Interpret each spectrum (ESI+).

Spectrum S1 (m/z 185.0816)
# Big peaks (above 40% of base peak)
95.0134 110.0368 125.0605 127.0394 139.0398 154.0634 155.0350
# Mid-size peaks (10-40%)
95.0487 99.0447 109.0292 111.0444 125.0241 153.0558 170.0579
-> Likely formula C9H12O4 ([M+H]+, ion C9H13O4+). RT 174 s.
Peak formulas, by exact mass: 155.0350: C7H7O4+ (loss of C2H6); 153.0558: C8H9O3+ (loss of CH4O); 139.0398: C7H7O3+ (loss of C2H6O); 127.0394: C6H7O3+ (loss of C3H6O); 125.0605: C7H9O2+ (loss of C2H4O2); 125.0241: C6H5O3+ (loss of C3H8O); 111.0444: C6H7O2+ (loss of C3H6O2); 109.0292: C6H5O2+ (loss of C3H8O2); 99.0447: C5H7O2+ (loss of C4H6O2); 95.0487: C6H7O+ (loss of C3H6O3); 95.0134: C5H3O2+ (loss of C4H10O2)
Candidates for C9H12O4 [M+H]+, with the chance of each: 3,4,5-Trimethoxyphenol, COc1cc(O)cc(OC)c1OC 18%; 2,4,5-trimethoxyphenol, COc1cc(OC)c(OC)cc1O 18%; 2,3,5-trimethoxyphenol, COc1cc(O)c(OC)c(OC)c1 6%; 2,4,6-trimethoxycyclohexa-2,5-dien-1-one, COC1=CC(OC)C=C(OC)C1=O 5%; none of these 53%

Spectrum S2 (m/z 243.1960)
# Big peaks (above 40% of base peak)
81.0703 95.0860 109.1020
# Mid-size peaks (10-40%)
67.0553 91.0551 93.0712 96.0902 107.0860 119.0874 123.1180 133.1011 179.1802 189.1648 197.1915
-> Composition C14H27O3+; not identified further. Another ion of the same compound would help confirm this. RT 371 s.
Peak formulas, by exact mass: 197.1915: C13H25O+ (loss of CH2O2); 189.1648: C14H21+ (loss of 3 H2O); 179.1802: C13H23+ (loss of CH2O2 + H2O); 133.1011: C10H13+; 123.1180: C9H15+; 119.0874: C9H11+; 109.1020: C8H13+; 107.0860: C8H11+; 95.0860: C7H11+; 93.0712: C7H9+; 91.0551: C7H7+; 81.0703: C6H9+; 67.0553: C5H7+

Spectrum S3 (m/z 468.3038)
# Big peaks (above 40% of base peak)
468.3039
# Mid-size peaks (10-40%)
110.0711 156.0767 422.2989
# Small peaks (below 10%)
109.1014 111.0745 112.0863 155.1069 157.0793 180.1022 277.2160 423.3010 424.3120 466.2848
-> Likely formula C24H41N3O6 ([M+H]+, ion C24H42N3O6+). RT 240 s.
Peak formulas, by exact mass: 468.3039: precursor; 424.3120: C23H42N3O4+ (loss of CO2); 422.2989: C23H40N3O4+ (loss of CH2O2); 277.2160: C18H29O2+; 180.1022: C10H14NO2+; 156.0767: C6H10N3O2+; 155.1069: C9H15O2+; 112.0863: C5H10N3+; 110.0711: C5H8N3+; 109.1014: C8H13+

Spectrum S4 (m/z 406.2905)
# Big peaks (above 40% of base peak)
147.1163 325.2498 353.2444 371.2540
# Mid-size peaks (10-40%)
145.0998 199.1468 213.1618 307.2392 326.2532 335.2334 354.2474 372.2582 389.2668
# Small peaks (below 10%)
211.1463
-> Likely formula C24H36O4 ([M+NH4]+, ion C24H40NO4+). Likely class: Steroids and steroid derivatives. RT 344 s.
Peak formulas, by exact mass: 389.2668: C24H37O4+ (loss of NH3); 371.2540: C24H35O3+ (loss of H2O + NH3); 353.2444: C24H33O2+ (loss of 2 H2O + NH3); 335.2334: C24H31O+ (loss of H9NO3); 325.2498: C23H33O+ (loss of CH7NO3); 307.2392: C23H31+ (loss of CH9NO4); 213.1618: C16H21+; 211.1463: C16H19+; 199.1468: C15H19+; 147.1163: C11H15+; 145.0998: C11H13+
Candidates for C24H36O4 [M+NH4]+, with the chance of each: 3,12-Diketocholanic acid, CC(CCC(=O)O)C1CCC2C3CCC4CC(=O)CCC4(C)C3CC(=O)C12C 45%; 3,7-Diketocholanic acid, CC(CCC(=O)O)C1CCC2C3C(=O)CC4CC(=O)CCC4(C)C3CCC12C 7%; none of these 48%

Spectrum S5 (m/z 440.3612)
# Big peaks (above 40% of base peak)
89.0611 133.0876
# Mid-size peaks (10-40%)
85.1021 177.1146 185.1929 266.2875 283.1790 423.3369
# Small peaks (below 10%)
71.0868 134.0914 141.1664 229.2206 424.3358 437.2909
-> Composition C22H50NO7+; not identified further. Likely class: Organooxygen compounds. RT 396 s.
Peak formulas, by exact mass: 133.0876: C6H13O3+; 89.0611: C4H9O2+; 85.1021: C6H13+; 71.0868: C5H11+

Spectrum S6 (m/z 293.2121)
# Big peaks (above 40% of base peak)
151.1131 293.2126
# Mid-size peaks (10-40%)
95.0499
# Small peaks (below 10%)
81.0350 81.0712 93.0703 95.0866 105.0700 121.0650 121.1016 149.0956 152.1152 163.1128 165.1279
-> Composition C18H29O3+; not identified further. RT 375 s.
Peak formulas, by exact mass: 293.2126: precursor; 165.1279: C11H17O+; 163.1128: C11H15O+; 151.1131: C10H15O+; 149.0956: C10H13O+; 121.1016: C9H13+; 121.0650: C8H9O+; 105.0700: C8H9+; 95.0866: C7H11+; 95.0499: C6H7O+; 93.0703: C7H9+; 81.0712: C6H9+; 81.0350: C5H5O+

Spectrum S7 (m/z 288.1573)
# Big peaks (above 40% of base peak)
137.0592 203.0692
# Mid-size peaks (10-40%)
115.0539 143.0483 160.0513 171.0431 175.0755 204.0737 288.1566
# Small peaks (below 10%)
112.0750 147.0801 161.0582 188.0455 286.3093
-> Composition C17H22NO3+; not identified further. RT 287 s.
Peak formulas, by exact mass: 288.1566: precursor; 203.0692: C12H11O3+ (loss of C5H11N); 175.0755: C11H11O2+; 171.0431: C11H7O2+; 161.0582: C10H9O2+; 147.0801: C10H11O+; 143.0483: C10H7O+; 137.0592: C8H9O2+; 115.0539: C9H7+

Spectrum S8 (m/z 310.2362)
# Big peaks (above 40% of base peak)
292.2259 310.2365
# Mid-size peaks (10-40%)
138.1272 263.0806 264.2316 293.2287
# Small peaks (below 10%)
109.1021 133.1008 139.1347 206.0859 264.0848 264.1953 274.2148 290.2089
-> Composition C18H32NO3+; not identified further. RT 243 s.
Peak formulas, by exact mass: 310.2365: precursor; 292.2259: C18H30NO2+ (loss of H2O); 274.2148: C18H28NO+ (loss of 2 H2O); 264.2316: C17H30NO+ (loss of CH2O2); 138.1272: C9H16N+; 133.1008: C10H13+

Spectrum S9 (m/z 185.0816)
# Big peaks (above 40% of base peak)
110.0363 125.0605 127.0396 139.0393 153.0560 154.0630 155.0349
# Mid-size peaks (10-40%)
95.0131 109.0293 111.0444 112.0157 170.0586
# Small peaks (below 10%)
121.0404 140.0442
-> Likely formula C9H12O4 ([M+H]+, ion C9H13O4+). RT 178 s.
Peak formulas, by exact mass: 155.0349: C7H7O4+ (loss of C2H6); 153.0560: C8H9O3+ (loss of CH4O); 139.0393: C7H7O3+ (loss of C2H6O); 127.0396: C6H7O3+ (loss of C3H6O); 125.0605: C7H9O2+ (loss of C2H4O2); 111.0444: C6H7O2+ (loss of C3H6O2); 109.0293: C6H5O2+ (loss of C3H8O2); 95.0131: C5H3O2+ (loss of C4H10O2)
Candidates for C9H12O4 [M+H]+, with the chance of each: 3,4,5-Trimethoxyphenol, COc1cc(O)cc(OC)c1OC 18%; 2,4,5-trimethoxyphenol, COc1cc(OC)c(OC)cc1O 18%; 2,3,5-trimethoxyphenol, COc1cc(O)c(OC)c(OC)c1 6%; 2,4,6-trimethoxycyclohexa-2,5-dien-1-one, COC1=CC(OC)C=C(OC)C1=O 5%; none of these 53%

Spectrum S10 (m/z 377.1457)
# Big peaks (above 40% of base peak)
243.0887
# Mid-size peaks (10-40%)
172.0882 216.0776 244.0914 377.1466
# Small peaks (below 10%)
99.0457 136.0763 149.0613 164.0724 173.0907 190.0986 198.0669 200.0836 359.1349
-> [M+H]+ of C17H20N4O6: Riboflavin, Cc1cc2nc3c(=O)[nH]c(=O)nc-3n(CC(O)C(O)C(O)CO)c2cc1C. Likely class: Pteridines and derivatives. RT 166 s.
Peak formulas, by exact mass: 377.1466: precursor; 359.1349: C17H19N4O5+ (loss of H2O); 216.0776: C11H10N3O2+; 149.0613: C9H9O2+
Candidates for C17H20N4O6 [M+H]+, with the chance of each: Riboflavin, Cc1cc2nc3c(=O)[nH]c(=O)nc-3n(CC(O)C(O)C(O)CO)c2cc1C 95%; none of these 5%

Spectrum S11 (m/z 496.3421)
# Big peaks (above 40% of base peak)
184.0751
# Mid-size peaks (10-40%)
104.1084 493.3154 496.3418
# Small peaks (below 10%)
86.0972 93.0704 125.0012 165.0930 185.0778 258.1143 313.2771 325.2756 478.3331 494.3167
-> Composition C24H51NO7P+; not identified further. Likely class: Glycerophospholipids. RT 389 s.
Peak formulas, by exact mass: 496.3418: precursor; 478.3331: C24H49NO6P+ (loss of H2O); 325.2756: C20H37O3+; 125.0012: C2H6O4P+; 104.1084: C5H14NO+

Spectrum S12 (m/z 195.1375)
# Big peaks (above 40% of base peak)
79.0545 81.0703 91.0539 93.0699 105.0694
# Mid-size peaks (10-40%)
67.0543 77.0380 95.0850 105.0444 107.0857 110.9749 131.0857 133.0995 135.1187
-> Composition C12H19O2+; not identified further. RT 279 s.
Peak formulas, by exact mass: 135.1187: C10H15+ (loss of C2H4O2); 133.0995: C10H13+ (loss of C2H6O2); 131.0857: C10H11+ (loss of C2H8O2); 107.0857: C8H11+ (loss of C4H8O2); 105.0694: C8H9+ (loss of C4H10O2); 95.0850: C7H11+; 93.0699: C7H9+; 91.0539: C7H7+; 81.0703: C6H9+; 79.0545: C6H7+; 77.0380: C6H5+; 67.0543: C5H7+

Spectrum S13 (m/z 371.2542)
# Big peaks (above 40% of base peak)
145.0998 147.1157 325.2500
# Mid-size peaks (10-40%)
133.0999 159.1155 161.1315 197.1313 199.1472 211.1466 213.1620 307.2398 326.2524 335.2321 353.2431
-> Composition C24H35O3+; not identified further. RT 342 s.
Peak formulas, by exact mass: 325.2500: C23H33O+ (loss of CH2O2); 307.2398: C23H31+ (loss of CH2O2 + H2O); 213.1620: C16H21+; 211.1466: C16H19+; 199.1472: C15H19+; 197.1313: C15H17+; 161.1315: C12H17+; 159.1155: C12H15+; 147.1157: C11H15+; 145.0998: C11H13+; 133.0999: C10H13+
Candidates for C24H34O3 [M+H]+, with the chance of each: CC(CCC(=O)O)C1CCC2C3C=CC4C=CCCC4(C)C3CC(=O)C12C (in silico) 10%; 3-Oxo-5beta-chola-8(14),11-dien-24-oic Acid, CC(CCC(=O)O)C1CCC2=C3CCC4CC(=O)CCC4(C)C3C=CC21C 4%; none of these 86%

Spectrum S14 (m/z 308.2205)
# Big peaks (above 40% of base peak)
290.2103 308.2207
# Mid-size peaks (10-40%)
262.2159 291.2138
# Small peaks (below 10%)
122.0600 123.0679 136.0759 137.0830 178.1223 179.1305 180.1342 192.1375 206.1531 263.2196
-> Likely formula C18H29NO3 ([M+H]+, ion C18H30NO3+). RT 251 s.
Peak formulas, by exact mass: 308.2207: precursor; 290.2103: C18H28NO2+ (loss of H2O); 262.2159: C17H28NO+ (loss of CH2O2); 192.1375: C12H18NO+; 136.0759: C8H10NO+; 122.0600: C7H8NO+
Candidates for C18H29NO3 [M+H]+, with the chance of each: 1-hydroxy-12-(5-hydroxy-6-methylpyridin-2-yl)dodecan-6-one, Cc1nc(CCCCCCC(=O)CCCCCO)ccc1O 7%; CCCCCc1nc(CCCCCCCC(=O)O)ccc1O (in silico) 6%; none of these 87%

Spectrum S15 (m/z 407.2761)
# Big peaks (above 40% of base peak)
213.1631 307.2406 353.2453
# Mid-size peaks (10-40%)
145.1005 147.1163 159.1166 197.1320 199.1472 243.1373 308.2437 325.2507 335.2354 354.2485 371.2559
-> 3-alpha-7-beta-12-keto, CC(CCC(=O)O)C1CCC2C3C(O)CC4CC(O)CCC4(C)C3CC(=O)C12C or a close isomer (C24H38O5, [M+H]+). Likely class: Steroids and steroid derivatives. RT 262 s.
Peak formulas, by exact mass: 371.2559: C24H35O3+ (loss of 2 H2O); 353.2453: C24H33O2+ (loss of 3 H2O); 335.2354: C24H31O+ (loss of H8O4); 325.2507: C23H33O+ (loss of CH6O4); 307.2406: C23H31+; 213.1631: C16H21+; 199.1472: C15H19+; 197.1320: C15H17+; 159.1166: C12H15+; 147.1163: C11H15+; 145.1005: C11H13+
Candidates for C24H38O5 [M+H]+, with the chance of each: 3-alpha-7-beta-12-keto, CC(CCC(=O)O)C1CCC2C3C(O)CC4CC(O)CCC4(C)C3CC(=O)C12C 38%; CC(CCC(=O)O)C1CC(=O)C2C3CCC4CC(O)CCC4(C)C3CC(O)C12C 5%; none of these 57%

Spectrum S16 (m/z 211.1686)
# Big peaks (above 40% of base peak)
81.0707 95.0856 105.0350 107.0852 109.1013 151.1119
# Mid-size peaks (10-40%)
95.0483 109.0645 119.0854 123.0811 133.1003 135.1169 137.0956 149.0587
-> Likely formula C13H22O2 ([M+H]+, ion C13H23O2+). RT 244 s.
Peak formulas, by exact mass: 151.1119: C10H15O+ (loss of C3H8O); 137.0956: C9H13O+ (loss of C4H10O); 135.1169: C10H15+ (loss of C3H8O2); 133.1003: C10H13+ (loss of C3H10O2); 123.0811: C8H11O+ (loss of C5H12O); 109.1013: C8H13+; 109.0645: C7H9O+; 107.0852: C8H11+; 95.0856: C7H11+; 95.0483: C6H7O+; 81.0707: C6H9+

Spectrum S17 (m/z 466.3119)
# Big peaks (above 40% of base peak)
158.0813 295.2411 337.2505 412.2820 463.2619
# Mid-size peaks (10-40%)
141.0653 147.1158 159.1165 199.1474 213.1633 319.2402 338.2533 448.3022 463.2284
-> Composition C26H44NO6+; not identified further. Likely class: Steroids and steroid derivatives. RT 259 s.
Peak formulas, by exact mass: 448.3022: C26H42NO5+ (loss of H2O); 412.2820: C26H38NO3+ (loss of 3 H2O); 337.2505: C24H33O+; 319.2402: C24H31+; 213.1633: C16H21+; 199.1474: C15H19+; 159.1165: C12H15+; 158.0813: C7H12NO3+; 147.1158: C11H15+

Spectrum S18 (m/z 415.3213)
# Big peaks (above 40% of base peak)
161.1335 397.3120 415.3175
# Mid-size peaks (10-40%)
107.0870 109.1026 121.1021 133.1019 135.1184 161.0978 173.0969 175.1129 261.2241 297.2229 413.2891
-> Composition C27H43O3+; not identified further. Likely class: Steroids and steroid derivatives. RT 384 s.
Peak formulas, by exact mass: 415.3175: precursor; 397.3120: C27H41O2+ (loss of H2O); 297.2229: C21H29O+; 261.2241: C18H29O+; 175.1129: C12H15O+; 173.0969: C12H13O+; 161.1335: C12H17+; 161.0978: C11H13O+; 135.1184: C10H15+; 133.1019: C10H13+; 121.1021: C9H13+; 109.1026: C8H13+; 107.0870: C8H11+

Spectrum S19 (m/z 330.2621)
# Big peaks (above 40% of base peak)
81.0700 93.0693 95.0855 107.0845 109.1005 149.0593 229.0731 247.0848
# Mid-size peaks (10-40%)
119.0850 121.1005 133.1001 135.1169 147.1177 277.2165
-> Likely formula C18H32O4 ([M+NH4]+, ion C18H36NO4+). RT 351 s.
Peak formulas, by exact mass: 277.2165: C18H29O2+ (loss of 2 H2O + NH3); 149.0593: C9H9O2+; 147.1177: C11H15+; 135.1169: C10H15+; 133.1001: C10H13+; 121.1005: C9H13+; 119.0850: C9H11+; 109.1005: C8H13+; 107.0845: C8H11+; 95.0855: C7H11+; 93.0693: C7H9+; 81.0700: C6H9+

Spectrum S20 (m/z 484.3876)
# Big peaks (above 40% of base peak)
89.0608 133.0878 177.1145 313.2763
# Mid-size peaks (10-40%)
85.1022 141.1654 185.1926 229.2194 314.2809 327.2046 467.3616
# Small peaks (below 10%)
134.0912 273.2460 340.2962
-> Composition C24H54NO8+; not identified further. Likely class: Organooxygen compounds. RT 395 s.
Peak formulas, by exact mass: 467.3616: C24H51O8+ (loss of NH3); 327.2046: C14H31O8+; 141.1654: C10H21+; 89.0608: C4H9O2+; 85.1022: C6H13+

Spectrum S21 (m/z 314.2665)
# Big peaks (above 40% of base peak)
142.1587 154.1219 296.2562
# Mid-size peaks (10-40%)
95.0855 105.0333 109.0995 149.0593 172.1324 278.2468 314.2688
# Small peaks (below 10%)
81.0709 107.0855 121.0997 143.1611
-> Composition C18H36NO3+; not identified further. RT 290 s.
Peak formulas, by exact mass: 314.2688: precursor; 296.2562: C18H34NO2+ (loss of H2O); 278.2468: C18H32NO+ (loss of 2 H2O); 172.1324: C9H18NO2+; 154.1219: C9H16NO+; 142.1587: C9H20N+; 121.0997: C9H13+; 109.0995: C8H13+; 107.0855: C8H11+; 105.0333: C7H5O+; 95.0855: C7H11+; 81.0709: C6H9+

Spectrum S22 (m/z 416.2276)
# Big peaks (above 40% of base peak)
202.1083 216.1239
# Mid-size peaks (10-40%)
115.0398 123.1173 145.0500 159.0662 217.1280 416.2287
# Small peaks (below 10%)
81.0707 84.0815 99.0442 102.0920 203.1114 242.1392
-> Likely formula C20H33NO8 ([M+H]+, ion C20H34NO8+). RT 176 s.
Peak formulas, by exact mass: 416.2287: precursor; 242.1392: C12H20NO4+; 216.1239: C10H18NO4+; 202.1083: C9H16NO4+; 159.0662: C7H11O4+; 145.0500: C6H9O4+; 123.1173: C9H15+; 115.0398: C5H7O3+; 102.0920: C5H12NO+; 99.0442: C5H7O2+; 84.0815: C5H10N+; 81.0707: C6H9+
Candidates for C20H33NO8 [M+H]+, with the chance of each: COC(=O)CCC(=O)OCCN1C(C)(C)CC(OC(=O)CCC(=O)O)CC1(C)C (in silico) 17%; none of these 83%

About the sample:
Sample origin: Homo sapiens
Acquired on: impact
Preparation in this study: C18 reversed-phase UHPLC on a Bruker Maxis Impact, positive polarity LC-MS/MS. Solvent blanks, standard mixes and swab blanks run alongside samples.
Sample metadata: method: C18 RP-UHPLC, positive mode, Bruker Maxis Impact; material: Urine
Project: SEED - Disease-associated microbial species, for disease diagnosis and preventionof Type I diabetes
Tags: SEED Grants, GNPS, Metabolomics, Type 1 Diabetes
